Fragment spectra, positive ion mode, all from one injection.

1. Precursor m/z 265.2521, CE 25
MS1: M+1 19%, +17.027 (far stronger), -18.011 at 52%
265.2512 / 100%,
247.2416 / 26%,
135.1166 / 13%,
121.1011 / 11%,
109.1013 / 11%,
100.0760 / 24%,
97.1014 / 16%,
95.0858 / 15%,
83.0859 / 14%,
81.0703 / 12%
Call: The ion is C18H33O+. Confidence 1.00. tR 3.1 min.
Peaks: 81.0703 = C6H9+; 83.0859 = C6H11+; 95.0858 = C7H11+; 97.1014 = C7H13+; 109.1013 = C8H13+; 121.1011 = C9H13+; 135.1166 = C10H15+; 247.2416 = C18H31+ loss of H2O; 265.2512 = C18H33O+ (precursor)

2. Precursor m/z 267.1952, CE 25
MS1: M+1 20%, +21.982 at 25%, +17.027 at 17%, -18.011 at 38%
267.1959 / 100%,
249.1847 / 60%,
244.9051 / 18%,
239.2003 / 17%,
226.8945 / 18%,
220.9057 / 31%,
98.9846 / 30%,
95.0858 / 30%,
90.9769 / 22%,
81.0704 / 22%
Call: The ion is C16H27O3+. Confidence 0.94. tR 3.3 min.
Peaks: 81.0704 = C6H9+; 95.0858 = C7H11+; 239.2003 = C15H27O2+ loss of CO; 249.1847 = C16H25O2+ loss of H2O; 267.1959 = C16H27O3+ (precursor)

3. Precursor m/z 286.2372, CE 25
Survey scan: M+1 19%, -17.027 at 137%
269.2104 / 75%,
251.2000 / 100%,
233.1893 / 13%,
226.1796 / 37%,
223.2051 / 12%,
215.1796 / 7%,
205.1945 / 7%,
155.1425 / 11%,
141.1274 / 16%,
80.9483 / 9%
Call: The ion is C16H32NO3+. Confidence 1.00. tR 3.4 min.
Peaks: 141.1274 = C9H17O+; 155.1425 = C10H19O+; 205.1945 = C15H25+ loss of CH7NO3; 215.1796 = C16H23+ loss of H9NO3; 223.2051 = C15H27O+ loss of CH5NO2; 226.1796 = C13H24NO2+ loss of C3H8O; 233.1893 = C16H25O+ loss of 2 H2O + NH3; 251.2000 = C16H27O2+ loss of H2O + NH3; 269.2104 = C16H29O3+ loss of NH3

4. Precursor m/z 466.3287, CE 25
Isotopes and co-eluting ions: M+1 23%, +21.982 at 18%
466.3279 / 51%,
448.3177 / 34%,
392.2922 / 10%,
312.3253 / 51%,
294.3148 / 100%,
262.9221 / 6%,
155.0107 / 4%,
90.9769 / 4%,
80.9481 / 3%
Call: Likely formula C23H48NO6P ([M+H]+, ion C23H49NO6P+). Likely class: Glycerophospholipids. Confidence 0.97. tR 3.2 min.
Peaks: 294.3148 = C20H40N+; 312.3253 = C20H42NO+; 392.2922 = C20H43NO4P+ loss of C3H6O2; 448.3177 = C23H47NO5P+ loss of H2O; 466.3279 = C23H49NO6P+ (precursor)

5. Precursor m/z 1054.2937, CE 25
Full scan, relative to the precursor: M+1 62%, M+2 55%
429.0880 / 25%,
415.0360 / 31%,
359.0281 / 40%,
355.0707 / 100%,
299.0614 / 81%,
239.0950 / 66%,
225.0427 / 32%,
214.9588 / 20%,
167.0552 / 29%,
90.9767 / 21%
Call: No confident match or formula. tR 3.4 min.

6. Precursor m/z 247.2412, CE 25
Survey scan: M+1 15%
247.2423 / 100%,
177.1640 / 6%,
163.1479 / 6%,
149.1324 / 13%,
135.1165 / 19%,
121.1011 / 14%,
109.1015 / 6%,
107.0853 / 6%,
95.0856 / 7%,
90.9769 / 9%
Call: The ion is C18H31+. May be an in-source fragment. Confidence 1.00. tR 3.2 min.
Peaks: 95.0856 = C7H11+; 107.0853 = C8H11+; 109.1015 = C8H13+; 121.1011 = C9H13+; 135.1165 = C10H15+; 149.1324 = C11H17+ loss of C7H14; 163.1479 = C12H19+ loss of C6H12; 177.1640 = C13H21+ loss of C5H10; 247.2423 = C18H31+ (precursor)

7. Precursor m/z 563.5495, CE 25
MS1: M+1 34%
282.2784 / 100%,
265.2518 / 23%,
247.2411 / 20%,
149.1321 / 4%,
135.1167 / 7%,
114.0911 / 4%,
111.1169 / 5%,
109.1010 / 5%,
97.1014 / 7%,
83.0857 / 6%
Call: The ion is C36H71N2O2+. Likely class: Fatty Acyls. Confidence 1.00. tR 3.0 min.
Peaks: 83.0857 = C6H11+; 97.1014 = C7H13+; 109.1010 = C8H13+; 111.1169 = C8H15+; 114.0911 = C6H12NO+; 135.1167 = C10H15+; 265.2518 = C18H33O+; 282.2784 = C18H36NO+

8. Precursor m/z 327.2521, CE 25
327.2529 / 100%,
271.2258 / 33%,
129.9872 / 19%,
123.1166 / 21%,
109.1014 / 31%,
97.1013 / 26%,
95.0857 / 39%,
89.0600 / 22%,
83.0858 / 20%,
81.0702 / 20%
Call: The ion is C19H35O4+. Confidence 0.97. tR 3.1 min.
Peaks: 81.0702 = C6H9+; 83.0858 = C6H11+; 95.0857 = C7H11+; 97.1013 = C7H13+; 109.1014 = C8H13+; 123.1166 = C9H15+; 327.2529 = C19H35O4+ (precursor)

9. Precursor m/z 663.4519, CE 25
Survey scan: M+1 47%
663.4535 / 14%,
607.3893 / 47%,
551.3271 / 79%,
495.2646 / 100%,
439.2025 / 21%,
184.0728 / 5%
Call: Tris(2,4-di-tert-butylphenyl)phosphate, C42H63O4P, [M+H]+, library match (level 2). SMILES CC(C)(C)c1ccc(OP(=O)(Oc2ccc(C(C)(C)C)cc2C(C)(C)C)Oc2ccc(C(C)(C)C)cc2C(C)(C)C)c(C(C)(C)C)c1. Compound class: Organic acids and derivatives > Organic phosphoric acids and derivatives. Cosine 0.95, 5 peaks. tR 3.1 min.
Peaks: 439.2025 = C26H32O4P+; 495.2646 = C30H40O4P+; 551.3271 = C34H48O4P+; 607.3893 = C38H56O4P+ loss of C4H8; 663.4535 = C42H64O4P+ (precursor)

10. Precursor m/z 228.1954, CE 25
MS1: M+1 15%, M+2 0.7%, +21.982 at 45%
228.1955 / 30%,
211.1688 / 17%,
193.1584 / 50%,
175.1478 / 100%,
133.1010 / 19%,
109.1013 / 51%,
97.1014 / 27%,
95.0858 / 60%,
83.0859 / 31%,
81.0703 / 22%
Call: The ion is C13H26NO2+. Likely class: Fatty Acyls. Confidence 1.00. tR 3.4 min.
Peaks: 81.0703 = C6H9+; 83.0859 = C6H11+; 95.0858 = C7H11+; 97.1014 = C7H13+; 109.1013 = C8H13+; 133.1010 = C10H13+ loss of C3H13NO2; 175.1478 = C13H19+ loss of 2 H2O + NH3; 193.1584 = C13H21O+ loss of H2O + NH3; 211.1688 = C13H23O2+ loss of NH3; 228.1955 = C13H26NO2+ (precursor)

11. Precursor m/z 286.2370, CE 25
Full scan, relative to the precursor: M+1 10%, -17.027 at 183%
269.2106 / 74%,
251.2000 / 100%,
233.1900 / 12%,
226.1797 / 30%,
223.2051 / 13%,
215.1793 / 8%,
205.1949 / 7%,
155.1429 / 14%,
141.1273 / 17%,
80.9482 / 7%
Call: The ion is C16H32NO3+. Confidence 1.00. tR 3.2 min.
Peaks: 141.1273 = C9H17O+; 155.1429 = C10H19O+; 205.1949 = C15H25+ loss of CH7NO3; 215.1793 = C16H23+ loss of H9NO3; 223.2051 = C15H27O+ loss of CH5NO2; 226.1797 = C13H24NO2+ loss of C3H8O; 233.1900 = C16H25O+ loss of 2 H2O + NH3; 251.2000 = C16H27O2+ loss of H2O + NH3; 269.2106 = C16H29O3+ loss of NH3

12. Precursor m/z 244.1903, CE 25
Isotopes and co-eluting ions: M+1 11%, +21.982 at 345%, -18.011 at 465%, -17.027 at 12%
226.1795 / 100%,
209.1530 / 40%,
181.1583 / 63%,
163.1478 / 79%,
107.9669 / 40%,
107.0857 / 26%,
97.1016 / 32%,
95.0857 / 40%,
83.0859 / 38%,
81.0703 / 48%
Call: The ion is C13H26NO3+. Likely class: Fatty Acyls. Confidence 1.00. tR 3.1 min.
Peaks: 81.0703 = C6H9+; 83.0859 = C6H11+; 95.0857 = C7H11+; 97.1016 = C7H13+; 107.0857 = C8H11+; 163.1478 = C12H19+ loss of CH7NO3; 181.1583 = C12H21O+ loss of CH5NO2; 209.1530 = C13H21O2+ loss of H2O + NH3; 226.1795 = C13H24NO2+ loss of H2O

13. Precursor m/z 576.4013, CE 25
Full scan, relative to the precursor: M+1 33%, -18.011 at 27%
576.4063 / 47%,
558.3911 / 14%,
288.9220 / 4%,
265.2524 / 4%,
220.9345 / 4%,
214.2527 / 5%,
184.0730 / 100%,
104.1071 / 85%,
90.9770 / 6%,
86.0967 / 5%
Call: lysophosphatidylcholine; LPC 22:2; C30H58NO7P; [M+H]+. tR 3.1 min.
Peaks: 86.0967 = C5H12N+; 104.1071 = C5H14NO+; 184.0730 = C5H15NO4P+; 214.2527 = C14H32N+; 265.2524 = C18H33O+; 558.3911 = C30H57NO6P+ loss of H2O; 576.4063 = C30H59NO7P+ (precursor)

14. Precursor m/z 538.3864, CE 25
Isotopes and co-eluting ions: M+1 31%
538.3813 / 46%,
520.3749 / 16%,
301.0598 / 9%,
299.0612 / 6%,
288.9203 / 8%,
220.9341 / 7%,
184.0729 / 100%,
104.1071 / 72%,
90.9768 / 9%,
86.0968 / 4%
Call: LPC 19:0, C27H56NO7P, [M+H]+; lysophosphatidylcholine by its class-specific fragments. tR 3.3 min.
Peaks: 86.0968 = C5H12N+; 104.1071 = C5H14NO+; 184.0729 = C5H15NO4P+; 520.3749 = C27H55NO6P+ loss of H2O; 538.3813 = C27H57NO7P+ (precursor)

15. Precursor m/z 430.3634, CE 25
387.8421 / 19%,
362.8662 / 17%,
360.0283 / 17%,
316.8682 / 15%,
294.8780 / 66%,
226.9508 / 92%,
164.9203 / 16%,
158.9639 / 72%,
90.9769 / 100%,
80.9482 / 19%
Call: Unassigned. tR 3.4 min.

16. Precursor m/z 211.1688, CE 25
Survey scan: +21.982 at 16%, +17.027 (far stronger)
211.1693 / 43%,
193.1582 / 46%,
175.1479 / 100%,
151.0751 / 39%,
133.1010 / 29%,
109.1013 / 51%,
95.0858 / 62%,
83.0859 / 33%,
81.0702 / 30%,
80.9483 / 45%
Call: The ion is C13H23O2+. Confidence 1.00. tR 3.4 min.
Peaks: 81.0702 = C6H9+; 83.0859 = C6H11+; 95.0858 = C7H11+; 109.1013 = C8H13+; 133.1010 = C10H13+ loss of C3H10O2; 175.1479 = C13H19+ loss of 2 H2O; 193.1582 = C13H21O+ loss of H2O; 211.1693 = C13H23O2+ (precursor)

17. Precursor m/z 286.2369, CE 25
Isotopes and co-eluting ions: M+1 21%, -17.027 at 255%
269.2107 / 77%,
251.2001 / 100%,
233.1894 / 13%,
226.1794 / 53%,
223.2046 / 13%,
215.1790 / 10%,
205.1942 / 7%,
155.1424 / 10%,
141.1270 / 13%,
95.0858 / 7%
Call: The ion is C16H32NO3+. Confidence 1.00. tR 3.1 min.
Peaks: 95.0858 = C7H11+; 141.1270 = C9H17O+; 155.1424 = C10H19O+; 205.1942 = C15H25+ loss of CH7NO3; 215.1790 = C16H23+ loss of H9NO3; 226.1794 = C13H24NO2+ loss of C3H8O; 233.1894 = C16H25O+ loss of 2 H2O + NH3; 251.2001 = C16H27O2+ loss of H2O + NH3; 269.2107 = C16H29O3+ loss of NH3

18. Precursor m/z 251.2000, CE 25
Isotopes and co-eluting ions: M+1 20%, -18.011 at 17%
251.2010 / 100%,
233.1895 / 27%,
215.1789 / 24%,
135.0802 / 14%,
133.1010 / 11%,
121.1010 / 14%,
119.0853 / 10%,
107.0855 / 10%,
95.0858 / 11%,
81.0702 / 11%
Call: The ion is C16H27O2+. Confidence 1.00. tR 3.2 min.
Peaks: 81.0702 = C6H9+; 95.0858 = C7H11+; 107.0855 = C8H11+; 119.0853 = C9H11+; 121.1010 = C9H13+; 133.1010 = C10H13+; 135.0802 = C9H11O+; 215.1789 = C16H23+ loss of 2 H2O; 233.1895 = C16H25O+ loss of H2O; 251.2010 = C16H27O2+ (precursor)

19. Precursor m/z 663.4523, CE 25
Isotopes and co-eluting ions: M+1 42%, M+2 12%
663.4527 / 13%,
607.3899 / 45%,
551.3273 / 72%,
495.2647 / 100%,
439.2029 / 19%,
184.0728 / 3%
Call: Putatively Tris(2,4-di-tert-butylphenyl)phosphate (C42H63O4P, [M+H]+): CC(C)(C)c1ccc(OP(=O)(Oc2ccc(C(C)(C)C)cc2C(C)(C)C)Oc2ccc(C(C)(C)C)cc2C(C)(C)C)c(C(C)(C)C)c1. Belongs to Organic acids and derivatives > Organic phosphoric acids and derivatives. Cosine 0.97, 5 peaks. tR 3.4 min.
Peaks: 439.2029 = C26H32O4P+; 495.2647 = C30H40O4P+; 551.3273 = C34H48O4P+; 607.3899 = C38H56O4P+ loss of C4H8; 663.4527 = C42H64O4P+ (precursor)

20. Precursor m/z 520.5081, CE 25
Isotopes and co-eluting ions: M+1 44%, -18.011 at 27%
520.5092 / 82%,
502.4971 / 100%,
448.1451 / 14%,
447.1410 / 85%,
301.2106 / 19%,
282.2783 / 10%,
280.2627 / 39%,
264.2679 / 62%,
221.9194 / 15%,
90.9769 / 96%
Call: Lipid: Cer 18:1;O2/16:0 (C34H67NO3, [M+H-H2O]+). tR 3.1 min.
Peaks: 264.2679 = C18H34N+; 280.2627 = C18H34NO+; 282.2783 = C18H36NO+; 502.4971 = C34H64NO+ loss of H2O; 520.5092 = C34H66NO2+ (precursor)

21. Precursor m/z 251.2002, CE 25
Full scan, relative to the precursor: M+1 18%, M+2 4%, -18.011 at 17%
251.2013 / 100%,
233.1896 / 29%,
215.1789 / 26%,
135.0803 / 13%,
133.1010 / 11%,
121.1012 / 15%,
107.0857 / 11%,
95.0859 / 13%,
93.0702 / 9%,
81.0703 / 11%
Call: The ion is C16H27O2+. Confidence 1.00. tR 3.4 min.
Peaks: 81.0703 = C6H9+; 93.0702 = C7H9+; 95.0859 = C7H11+; 107.0857 = C8H11+; 121.1012 = C9H13+; 133.1010 = C10H13+; 135.0803 = C9H11O+; 215.1789 = C16H23+ loss of 2 H2O; 233.1896 = C16H25O+ loss of H2O; 251.2013 = C16H27O2+ (precursor)

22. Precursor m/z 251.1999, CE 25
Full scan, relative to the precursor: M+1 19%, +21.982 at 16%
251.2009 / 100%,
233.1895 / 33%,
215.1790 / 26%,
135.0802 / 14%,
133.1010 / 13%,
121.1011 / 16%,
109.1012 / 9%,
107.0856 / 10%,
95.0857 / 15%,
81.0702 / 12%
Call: The ion is C16H27O2+. Confidence 1.00. tR 3.0 min.
Peaks: 81.0702 = C6H9+; 95.0857 = C7H11+; 107.0856 = C8H11+; 109.1012 = C8H13+; 121.1011 = C9H13+; 133.1010 = C10H13+; 135.0802 = C9H11O+; 215.1790 = C16H23+ loss of 2 H2O; 233.1895 = C16H25O+ loss of H2O; 251.2009 = C16H27O2+ (precursor)

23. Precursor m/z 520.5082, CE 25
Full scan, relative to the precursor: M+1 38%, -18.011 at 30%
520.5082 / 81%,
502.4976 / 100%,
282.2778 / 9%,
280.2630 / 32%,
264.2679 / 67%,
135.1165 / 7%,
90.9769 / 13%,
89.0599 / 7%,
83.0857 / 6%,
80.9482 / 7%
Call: [M+H-H2O]+ of Cer 18:1;O2/16:0, C34H67NO3 (rule-based lipid annotation). tR 3.2 min.
Peaks: 83.0857 = C6H11+; 135.1165 = C10H15+; 264.2679 = C18H34N+; 280.2630 = C18H34NO+; 502.4976 = C34H64NO+ loss of H2O; 520.5082 = C34H66NO2+ (precursor)

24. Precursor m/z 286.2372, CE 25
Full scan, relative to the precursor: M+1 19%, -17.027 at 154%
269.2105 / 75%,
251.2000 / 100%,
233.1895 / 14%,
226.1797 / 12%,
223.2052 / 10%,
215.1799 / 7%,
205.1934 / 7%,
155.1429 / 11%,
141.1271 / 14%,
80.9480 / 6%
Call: Likely formula C16H28O3 ([M+NH4]+, ion C16H32NO3+). Confidence 0.85. tR 3.3 min.
Peaks: 141.1271 = C9H17O+; 155.1429 = C10H19O+; 215.1799 = C16H23+ loss of H9NO3; 223.2052 = C15H27O+ loss of CH5NO2; 226.1797 = C13H24NO2+ loss of C3H8O; 233.1895 = C16H25O+ loss of 2 H2O + NH3; 251.2000 = C16H27O2+ loss of H2O + NH3; 269.2105 = C16H29O3+ loss of NH3

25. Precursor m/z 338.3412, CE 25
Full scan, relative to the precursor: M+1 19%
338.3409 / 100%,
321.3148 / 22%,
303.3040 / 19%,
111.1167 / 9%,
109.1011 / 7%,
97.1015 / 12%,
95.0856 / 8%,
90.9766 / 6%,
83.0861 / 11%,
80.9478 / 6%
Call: Likely formula C22H43NO ([M+H]+, ion C22H44NO+). Likely class: Fatty Acyls. Confidence 0.96. tR 3.4 min.
Peaks: 83.0861 = C6H11+; 95.0856 = C7H11+; 97.1015 = C7H13+; 109.1011 = C8H13+; 111.1167 = C8H15+; 303.3040 = C22H39+ loss of H2O + NH3; 321.3148 = C22H41O+ loss of NH3; 338.3409 = C22H44NO+ (precursor)

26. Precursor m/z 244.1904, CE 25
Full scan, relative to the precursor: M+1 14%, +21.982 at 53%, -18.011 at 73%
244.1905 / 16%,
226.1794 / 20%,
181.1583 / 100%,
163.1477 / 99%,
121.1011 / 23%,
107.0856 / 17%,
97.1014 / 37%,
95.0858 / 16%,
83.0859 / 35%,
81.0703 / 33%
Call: The ion is C13H26NO3+. Confidence 1.00. tR 3.3 min.
Peaks: 81.0703 = C6H9+; 83.0859 = C6H11+; 95.0858 = C7H11+; 97.1014 = C7H13+; 107.0856 = C8H11+; 121.1011 = C9H13+; 163.1477 = C12H19+ loss of CH7NO3; 181.1583 = C12H21O+ loss of CH5NO2; 226.1794 = C13H24NO2+ loss of H2O; 244.1905 = C13H26NO3+ (precursor)

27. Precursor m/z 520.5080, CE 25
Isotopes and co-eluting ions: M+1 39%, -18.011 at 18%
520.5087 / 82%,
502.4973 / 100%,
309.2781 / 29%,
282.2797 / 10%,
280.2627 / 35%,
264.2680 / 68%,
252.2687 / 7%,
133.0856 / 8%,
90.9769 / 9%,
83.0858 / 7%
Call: [M+H-H2O]+ of Cer 18:1;O2/16:0, C34H67NO3 (rule-based lipid annotation). tR 3.5 min.
Peaks: 83.0858 = C6H11+; 252.2687 = C17H34N+; 264.2680 = C18H34N+; 280.2627 = C18H34NO+; 282.2797 = C18H36NO+; 309.2781 = C20H37O2+; 502.4973 = C34H64NO+ loss of H2O; 520.5087 = C34H66NO2+ (precursor)

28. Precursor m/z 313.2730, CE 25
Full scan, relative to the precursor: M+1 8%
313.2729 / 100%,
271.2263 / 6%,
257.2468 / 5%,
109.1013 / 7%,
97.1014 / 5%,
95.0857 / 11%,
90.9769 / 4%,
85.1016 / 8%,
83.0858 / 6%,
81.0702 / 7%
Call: The ion is C19H37O3+. Confidence 1.00. tR 3.1 min.
Peaks: 81.0702 = C6H9+; 83.0858 = C6H11+; 85.1016 = C6H13+; 95.0857 = C7H11+; 97.1014 = C7H13+; 109.1013 = C8H13+; 257.2468 = C16H33O2+ loss of C3H4O; 271.2263 = C16H31O3+ loss of C3H6; 313.2729 = C19H37O3+ (precursor)

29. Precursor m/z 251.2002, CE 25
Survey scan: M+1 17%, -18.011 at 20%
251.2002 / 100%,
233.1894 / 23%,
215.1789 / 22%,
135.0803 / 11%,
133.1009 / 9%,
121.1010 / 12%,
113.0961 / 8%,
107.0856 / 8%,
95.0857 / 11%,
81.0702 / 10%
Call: The ion is C16H27O2+. Confidence 1.00. tR 3.3 min.
Peaks: 81.0702 = C6H9+; 95.0857 = C7H11+; 107.0856 = C8H11+; 113.0961 = C7H13O+; 121.1010 = C9H13+; 133.1009 = C10H13+; 135.0803 = C9H11O+; 215.1789 = C16H23+ loss of 2 H2O; 233.1894 = C16H25O+ loss of H2O; 251.2002 = C16H27O2+ (precursor)

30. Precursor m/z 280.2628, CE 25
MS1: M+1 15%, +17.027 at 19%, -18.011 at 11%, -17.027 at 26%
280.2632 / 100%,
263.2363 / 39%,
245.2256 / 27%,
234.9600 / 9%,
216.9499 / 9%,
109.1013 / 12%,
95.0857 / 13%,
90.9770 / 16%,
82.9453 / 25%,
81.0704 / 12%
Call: The ion is C18H34NO+. May be an in-source fragment. Confidence 0.97. tR 3.1 min.
Peaks: 81.0704 = C6H9+; 95.0857 = C7H11+; 109.1013 = C8H13+; 245.2256 = C18H29+ loss of H2O + NH3; 263.2363 = C18H31O+ loss of NH3; 280.2632 = C18H34NO+ (precursor)

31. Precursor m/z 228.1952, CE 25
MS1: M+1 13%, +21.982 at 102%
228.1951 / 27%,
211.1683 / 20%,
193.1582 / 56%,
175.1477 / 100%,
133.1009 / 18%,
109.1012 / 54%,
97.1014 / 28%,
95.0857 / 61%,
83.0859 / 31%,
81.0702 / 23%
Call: The ion is C13H26NO2+. Likely class: Fatty Acyls. Confidence 1.00. tR 3.0 min.
Peaks: 81.0702 = C6H9+; 83.0859 = C6H11+; 95.0857 = C7H11+; 97.1014 = C7H13+; 109.1012 = C8H13+; 133.1009 = C10H13+ loss of C3H13NO2; 175.1477 = C13H19+ loss of 2 H2O + NH3; 193.1582 = C13H21O+ loss of H2O + NH3; 228.1951 = C13H26NO2+ (precursor)

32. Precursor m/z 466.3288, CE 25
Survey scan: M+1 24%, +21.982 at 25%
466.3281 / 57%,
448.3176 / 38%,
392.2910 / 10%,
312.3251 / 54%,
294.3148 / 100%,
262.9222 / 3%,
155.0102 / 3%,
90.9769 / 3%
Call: Likely formula C23H48NO6P ([M+H]+, ion C23H49NO6P+). Likely class: Glycerophospholipids. Confidence 0.98. tR 3.4 min.
Peaks: 294.3148 = C20H40N+; 448.3176 = C23H47NO5P+ loss of H2O; 466.3281 = C23H49NO6P+ (precursor)

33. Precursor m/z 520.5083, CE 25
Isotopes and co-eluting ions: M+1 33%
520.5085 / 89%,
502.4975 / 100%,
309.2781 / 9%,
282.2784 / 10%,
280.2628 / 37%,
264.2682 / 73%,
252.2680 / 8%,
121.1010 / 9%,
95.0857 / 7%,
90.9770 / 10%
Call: [M+H-H2O]+ of Cer 18:1;O2/16:0, C34H67NO3 (rule-based lipid annotation). tR 3.4 min.
Peaks: 95.0857 = C7H11+; 121.1010 = C9H13+; 252.2680 = C17H34N+; 264.2682 = C18H34N+; 280.2628 = C18H34NO+; 282.2784 = C18H36NO+; 309.2781 = C20H37O2+; 502.4975 = C34H64NO+ loss of H2O; 520.5085 = C34H66NO2+ (precursor)

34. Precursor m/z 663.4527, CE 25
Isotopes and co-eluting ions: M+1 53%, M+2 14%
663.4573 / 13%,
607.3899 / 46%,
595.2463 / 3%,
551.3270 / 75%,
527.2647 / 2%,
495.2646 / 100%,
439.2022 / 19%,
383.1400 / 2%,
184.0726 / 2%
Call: C42H63O4P, seen as [M+H]+. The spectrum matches Tris(2,4-di-tert-butylphenyl)phosphate, CC(C)(C)c1ccc(OP(=O)(Oc2ccc(C(C)(C)C)cc2C(C)(C)C)Oc2ccc(C(C)(C)C)cc2C(C)(C)C)c(C(C)(C)C)c1 (MSI level 2). Compound class: Organic acids and derivatives > Organic phosphoric acids and derivatives. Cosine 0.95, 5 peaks. tR 3.3 min.
Peaks: 383.1400 = C22H24O4P+; 439.2022 = C26H32O4P+; 495.2646 = C30H40O4P+; 551.3270 = C34H48O4P+; 607.3899 = C38H56O4P+ loss of C4H8; 663.4573 = C42H64O4P+ (precursor)

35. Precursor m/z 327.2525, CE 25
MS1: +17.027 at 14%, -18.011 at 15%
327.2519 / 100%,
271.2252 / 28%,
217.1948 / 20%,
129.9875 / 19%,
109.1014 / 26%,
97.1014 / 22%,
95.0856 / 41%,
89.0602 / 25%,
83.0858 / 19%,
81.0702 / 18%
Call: The ion is C19H35O4+. Confidence 0.97. tR 3.3 min.
Peaks: 81.0702 = C6H9+; 83.0858 = C6H11+; 95.0856 = C7H11+; 97.1014 = C7H13+; 109.1014 = C8H13+; 217.1948 = C16H25+; 327.2519 = C19H35O4+ (precursor)

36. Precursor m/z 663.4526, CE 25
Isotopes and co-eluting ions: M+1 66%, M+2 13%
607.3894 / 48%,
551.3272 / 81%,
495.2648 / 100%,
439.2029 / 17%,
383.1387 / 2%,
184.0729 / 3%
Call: [M+H]+, C42H63O4P, CC(C)(C)c1ccc(OP(=O)(Oc2ccc(C(C)(C)C)cc2C(C)(C)C)Oc2ccc(C(C)(C)C)cc2C(C)(C)C)c(C(C)(C)C)c1, Tris(2,4-di-tert-butylphenyl)phosphate [level 2]. Compound class: Organic phosphoric acids and derivatives. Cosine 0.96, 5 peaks. tR 3.2 min.
Peaks: 439.2029 = C26H32O4P+; 495.2648 = C30H40O4P+; 551.3272 = C34H48O4P+; 607.3894 = C38H56O4P+ loss of C4H8

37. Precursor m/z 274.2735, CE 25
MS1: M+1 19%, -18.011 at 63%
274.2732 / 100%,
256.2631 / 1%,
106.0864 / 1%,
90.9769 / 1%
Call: The ion is C16H36NO2+. Confidence 1.00. tR 3.4 min.
Peaks: 106.0864 = C4H12NO2+; 256.2631 = C16H34NO+ loss of H2O; 274.2732 = C16H36NO2+ (precursor)
Ranked candidates: 30% Palmitic acid, CCCCCCCCCCCCCCCC(=O)O as [M+NH4]+; 5% Lauryldiethanolamine, CCCCCCCCCCCCN(CCO)CCO as [M+H]+; 65% not listed

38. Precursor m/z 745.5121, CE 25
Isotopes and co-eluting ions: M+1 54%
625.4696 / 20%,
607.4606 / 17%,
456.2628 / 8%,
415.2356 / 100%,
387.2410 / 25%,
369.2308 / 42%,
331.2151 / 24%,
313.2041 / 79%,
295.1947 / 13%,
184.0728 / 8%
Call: Not annotated. tR 3.1 min.

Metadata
Sample origin: Homo sapiens
MS platform: ABI Sciex 6600 TripleTOF
Genotype: wild type
Strain: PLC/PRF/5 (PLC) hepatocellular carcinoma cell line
Material: Cultured cells
Sample: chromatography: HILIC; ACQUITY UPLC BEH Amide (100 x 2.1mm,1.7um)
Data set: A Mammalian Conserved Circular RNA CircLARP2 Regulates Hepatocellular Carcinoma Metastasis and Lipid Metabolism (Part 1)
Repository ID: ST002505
